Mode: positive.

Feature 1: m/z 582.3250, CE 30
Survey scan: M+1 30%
ABUNDANT: 129.1022 [C6H13N2O+]
LESS ABUNDANT: 70.0651 [C4H8N+], 84.0807 [C5H10N+], 215.1389 [C10H19N2O3+], 240.1348 [C11H18N3O3+], 582.3235 [C26H44N7O8+ precursor]
LOW ABUNDANCE: 171.0764, 187.1079, 240.0990, 244.1297, 268.1294, 311.1711, 339.1669, 343.2343 [C16H31N4O4+], 351.1666 [C16H23N4O5+], 368.1928, 396.1877 [C17H26N5O6+ (C9H18N2O2 lost)], 412.2189, 465.2454 [C21H33N6O6+ (C5H11NO2 lost)]
-> Ion C26H44N7O8+, likely [M+H]+ of C26H43N7O8; structure open. RT = 176 s.
Chance of each structure for C26H43N7O8 [M+H]+: 0.21 CC(C)C(NC(=O)C1CCCN1C(=O)C(CCCCN)NC(=O)C(CCC(N)=O)NC(=O)C1CCC(=O)N1)C(=O)O (in silico) | 0.79 other

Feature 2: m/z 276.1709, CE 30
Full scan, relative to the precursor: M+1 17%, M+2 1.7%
ABUNDANT: 259.1440 [C15H19N2O2+ (NH3 lost)], 276.1707 [C15H22N3O2+ precursor]
LESS ABUNDANT: 84.0808 [C5H10N+ (C10H12N2O2 lost)], 175.0866 [C10H11N2O+ (C5H11NO lost)], 231.1493 [C14H19N2O+ (CH3NO lost)]
LOW ABUNDANCE: 86.0965, 112.0757, 120.0808 [C8H10N+ (C7H12N2O2 lost)], 129.1023 [C6H13N2O+ (C9H9NO lost)], 130.0653, 203.0814 [C11H11N2O2+ (C4H11N lost)]
-> Ion C15H22N3O2+, likely [M+H]+ of C15H21N3O2; structure open. Class: Carboxylic acids and derivatives. RT = 173 s.
Chance of each structure for C15H21N3O2 [M+H]+: 0.39 3-(4-aminobutyl)-6-benzylpiperazine-2,5-dione, NCCCCC1NC(=O)C(Cc2ccccc2)NC1=O | 0.61 other

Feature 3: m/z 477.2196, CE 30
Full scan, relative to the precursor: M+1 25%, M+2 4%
ABUNDANT: 203.1027 [C8H15N2O4+], 229.1183 [C10H17N2O4+], 231.0976 [C9H15N2O5+]
LESS ABUNDANT: 70.0652 [C4H8N+], 74.0601 [C3H8NO+], 102.0549 [C4H8NO2+], 118.0863 [C5H12NO2+], 140.0707 [C7H10NO2+], 168.0657 [C8H10NO3+], 183.1128 [C9H15N2O2+], 185.0923 [C8H13N2O3+]
LOW ABUNDANCE: 72.0809 [C4H10N+], 84.0444 [C4H6NO+], 86.0602, 86.0966 [C5H12N+], 101.0710 [C4H9N2O+], 129.1022, 159.0767, 170.0448, 187.0715, 211.1078 [C10H15N2O3+], 213.0870 [C9H13N2O4+], 230.1216, 241.0821 [C10H13N2O5+], 247.1287 [C10H19N2O5+], 259.0925 [C10H15N2O6+], 342.1298, 360.1404 [C14H22N3O8+ (C5H11NO2 lost)]
-> Ion C19H33N4O10+, likely [M+H]+ of C19H32N4O10; structure open. Class: Polypeptides. RT = 173 s.
Chance of each structure for C19H32N4O10 [M+H]+: 0.16 CC(C)C(NC(=O)C(CCC(=O)O)NC(=O)C(CCC(=O)O)NC(=O)C(N)C(C)O)C(=O)O (in silico) | 0.84 other

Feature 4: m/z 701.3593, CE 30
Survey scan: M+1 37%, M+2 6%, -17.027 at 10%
ABUNDANT: 514.2255 [C26H30F2N5O4+ (C8H17N3O2 lost)], 701.3578 [C34H47F2N8O6+ precursor]
LOW ABUNDANCE: 77.9303, 86.0600 [C4H8NO+], 129.1026, 143.1179 [C7H15N2O+], 171.0764 [C7H11N2O3+], 215.1142, 232.1402 [C8H18N5O3+], 244.1288 [C10H18N3O4+], 272.1238, 300.1187, 326.1461, 344.1562, 401.1792 [C21H23F2N4O2+], 414.1995 [C23H26F2N3O2+], 415.1999, 439.1948 [C24H25F2N4O2+], 456.2189, 457.2061, 496.2125, 497.1983, 515.2287, 531.2527, 626.3251 [C32H42F2N7O4+ (C2H5NO2 lost)], 644.3355 [C32H44F2N7O5+ (C2H3NO lost)], 683.3467 [C34H45F2N8O5+ (H2O lost)], 684.3318 [C34H44F2N7O6+ (NH3 lost)]
-> Formula only (level 4): C34H46F2N8O6, [M+H]+. RT = 172 s

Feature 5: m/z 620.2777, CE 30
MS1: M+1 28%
ABUNDANT: 86.0964 [C5H12N+], 102.0550 [C4H8NO2+], 148.0605 [C5H10NO4+], 187.1441 [C9H19N2O2+], 197.1284 [C10H17N2O2+], 215.1391 [C10H19N2O3+], 231.0975 [C9H15N2O5+], 241.0819 [C10H13N2O5+], 259.0924 [C10H15N2O6+], 326.1711 [C15H24N3O5+]
LESS ABUNDANT: 70.0651 [C4H8N+], 84.0444 [C4H6NO+], 130.0498 [C5H8NO3+], 142.1226 [C8H16NO+], 203.1023 [C8H15N2O4+], 213.0869 [C9H13N2O4+], 277.1031 [C10H17N2O7+], 352.1141 [C15H18N3O7+], 360.1403 [C14H22N3O8+], 370.1251 [C15H20N3O8+], 388.1353 [C15H22N3O9+]
LOW ABUNDANCE: 127.0864 [C6H11N2O+], 129.1019 [C6H13N2O+], 152.1070 [C9H14NO+], 169.1337 [C9H17N2O+], 195.0761 [C9H11N2O3+], 342.1296 [C14H20N3O7+], 344.1825
-> Ion C25H42N5O13+, likely [M+H]+ of C25H41N5O13; structure open. Class: Polypeptides. RT = 171 s.
Chance of each structure for C25H41N5O13 [M+H]+: 0.09 CC(C)CC(N)C(=O)NC(C(=O)NC(CCC(=O)O)C(=O)NC(CCC(=O)O)C(=O)NC(CCC(=O)O)C(=O)O)C(C)O (in silico) | 0.04 CCC(C)C(N)C(=O)NC(C(=O)NC(CCC(=O)O)C(=O)NC(CCC(=O)O)C(=O)NC(CCC(=O)O)C(=O)O)C(C)O (in silico) | 0.87 other

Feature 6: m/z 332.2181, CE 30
ABUNDANT: 86.0964 [C5H12N+], 185.1648 [C10H21N2O+ (C5H9NO4 lost)]
LESS ABUNDANT: 70.0651 [C4H8N+], 72.0808 [C4H10N+], 201.0869 [C8H13N2O4+ (C7H17NO lost)], 215.1390 [C10H19N2O3+ (C5H11NO2 lost)]
LOW ABUNDANCE: 60.0444, 73.0841, 84.0446, 84.0809 [C5H10N+], 90.0550, 102.0549 [C4H8NO2+], 110.0713, 120.0655, 120.0808 [C8H10N+], 129.1023 [C6H13N2O+], 213.1598 [C11H21N2O2+ (C4H9NO3 lost)], 233.1494 [C10H21N2O4+ (C5H9NO lost)], 243.1341 [C11H19N2O4+ (C4H11NO lost)]
-> Ion C15H30N3O5+, likely [M+H]+ of C15H29N3O5; structure open. RT = 177 s.
Chance of each structure for C15H29N3O5 [M+H]+: 0.09 Leu-Val-Thr, CC(C)CC(N)C(=O)NC(C(=O)NC(C(=O)O)C(C)O)C(C)C | 0.05 Val-Leu-Thr, CC(C)CC(NC(=O)C(N)C(C)C)C(=O)NC(C(=O)O)C(C)O | 0.04 Ile-Val-Thr, CCC(C)C(N)C(=O)NC(C(=O)NC(C(=O)O)C(C)O)C(C)C | 0.82 other

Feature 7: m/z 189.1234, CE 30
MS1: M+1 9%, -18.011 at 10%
ABUNDANT: 86.0600 [C4H8NO+ (C4H9NO2 lost)], 86.0963 [C5H12N+ (C3H5NO3 lost)], 132.1018 [C6H14NO2+ (C2H3NO lost)]
LESS ABUNDANT: 143.1178 [C7H15N2O+ (CH2O2 lost)]
LOW ABUNDANCE: 68.0494, 189.1229 [C8H17N2O3+ precursor]
-> Ion formula C8H17N2O3+; adduct and structure open. Class: Carboxylic acids and derivatives. RT = 170 s

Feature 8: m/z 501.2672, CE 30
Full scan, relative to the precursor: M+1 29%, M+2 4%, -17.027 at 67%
ABUNDANT: 157.1335 [C8H17N2O+], 185.1283 [C9H17N2O2+], 203.1025 [C8H15N2O4+]
LESS ABUNDANT: 70.0652 [C4H8N+], 86.0964 [C5H12N+], 87.0553 [C3H7N2O+], 212.1028 [C9H14N3O3+], 241.0818 [C10H13N2O5+], 283.0923 [C12H15N2O6+], 299.1343 [C12H19N4O5+], 299.1720 [C13H23N4O4+], 300.1189 [C12H18N3O6+], 317.1456 [C12H21N4O6+ (C9H16N2O2 lost)]
LOW ABUNDANCE: 86.0601, 129.1023, 167.0814 [C8H11N2O2+], 184.1081 [C8H14N3O2+], 185.0960 [C13H13O+], 189.0865, 195.0762 [C9H11N2O3+], 228.1342 [C10H18N3O3+], 239.1019, 254.1499, 256.1289 [C11H18N3O4+], 282.1082, 282.1450, 441.1976 [C19H29N4O8+ (C2H8N2 lost)]
-> Ion C21H37N6O8+, likely [M+H]+ of C21H36N6O8; structure open. Class: Polypeptides. RT = 172 s

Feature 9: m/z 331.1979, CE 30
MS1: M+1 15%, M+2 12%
ABUNDANT: 72.0808 [C4H10N+], 129.1022 [C6H13N2O+], 175.1076 [C7H15N2O3+ (C7H12N2O2 lost)]
LESS ABUNDANT: 157.0972 [C7H13N2O2+ (C7H14N2O3 lost)]
LOW ABUNDANCE: 70.0652, 86.0964 [C5H12N+], 211.1439
-> Ion C14H27N4O5+, likely [M+H]+ of C14H26N4O5; structure open. RT = 174 s

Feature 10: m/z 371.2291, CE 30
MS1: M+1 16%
ABUNDANT: 129.1022 [C6H13N2O+], 130.0862 [C6H12NO2+], 147.1127 [C6H15N2O2+], 197.1283 [C10H17N2O2+ (C7H14N2O3 lost)], 371.2288 [C17H31N4O5+ precursor]
LESS ABUNDANT: 84.0808 [C5H10N+], 86.0964 [C5H12N+]
LOW ABUNDANCE: 70.0651 [C4H8N+], 72.0809 [C4H10N+], 84.0444 [C4H6NO+], 86.0601 [C4H8NO+], 101.0710 [C4H9N2O+], 101.1076 [C5H13N2+], 129.0659 [C5H9N2O2+], 187.1077 [C8H15N2O3+ (C9H16N2O2 lost)], 213.1238, 225.1233 [C11H17N2O3+ (C6H14N2O2 lost)], 260.1972 [C12H26N3O3+ (C5H5NO2 lost)], 270.1812
-> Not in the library, but it fragments like glutaminylleucyllysine (CC(C)CC(NC(=O)C(N)CCC(N)=O)C(=O)NC(CCCCN)C(=O)O) offset by -17.0265 = -H3N. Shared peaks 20, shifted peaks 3. Ion formula C17H31N4O5+. Treat the relationship as a lead only. RT = 175 s

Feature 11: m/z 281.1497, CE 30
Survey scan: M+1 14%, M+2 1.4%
ABUNDANT: 136.0756 [C8H10NO+ tyrosine immonium]
LOW ABUNDANCE: 72.0808 [C4H10N+ valine immonium], 86.0965 [C5H12N+ (C9H9NO4 lost)], 118.0863 [C5H12NO2+ from *NC(C(=O)O)C(C)C], 121.0648 [C8H9O+ (C6H12N2O3 lost)], 235.1443 [C13H19N2O2+ (CH2O2 lost)], 281.1486 [C14H21N2O4+ precursor]
-> [M+H]+, C14H20N2O4, CC(C)C(NC(=O)C(N)Cc1ccc(O)cc1)C(=O)O, Tyrosyl-Valine [level 2] No standard was run, so an isomer is possible. Compound class: Organic acids and derivatives > Carboxylic acids and derivatives. RT = 170 s

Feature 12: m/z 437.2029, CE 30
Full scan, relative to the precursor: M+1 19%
ABUNDANT: 70.0652 [C4H8N+], 203.1026 [C8H15N2O4+]
LESS ABUNDANT: 86.0965 [C5H12N+], 110.0713 [C5H8N3+], 129.1022 [C6H13N2O+], 136.0757 [C8H10NO+], 207.1128 [C11H15N2O2+]
LOW ABUNDANCE: 72.0808 [C4H10N+], 84.0808 [C5H10N+], 86.0601 [C4H8NO+], 120.0806 [C8H10N+], 156.0763, 185.0918, 187.1079, 189.0875, 221.1286, 235.1159, 253.1308, 322.1878
-> Ion C20H29N4O7+, likely [M+H]+ of C20H28N4O7; structure open. Class: Polypeptides. RT = 171 s.
Chance of each structure for C20H28N4O7 [M+H]+: 0.10 CC(NC(=O)C(N)Cc1ccc(O)cc1)C(=O)N1CCCC1C(=O)NC(CO)C(=O)O (in silico) | 0.06 CC(N)C(=O)NC(Cc1ccc(O)cc1)C(=O)N1CCCC1C(=O)NC(CO)C(=O)O (in silico) | 0.84 other

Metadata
Organism or sample type: Lacticaseibacillus casei
Acquired on: Thermo Orbitrap Exploris 120
Sample metadata: material: bacterial cells; method: positive ion mode, reversed phase; dose: 1.5 mM; genotype: wild type; time: 2 hours; medium: MRS; treatment: hydrogen peroxide oxidative stress
Title: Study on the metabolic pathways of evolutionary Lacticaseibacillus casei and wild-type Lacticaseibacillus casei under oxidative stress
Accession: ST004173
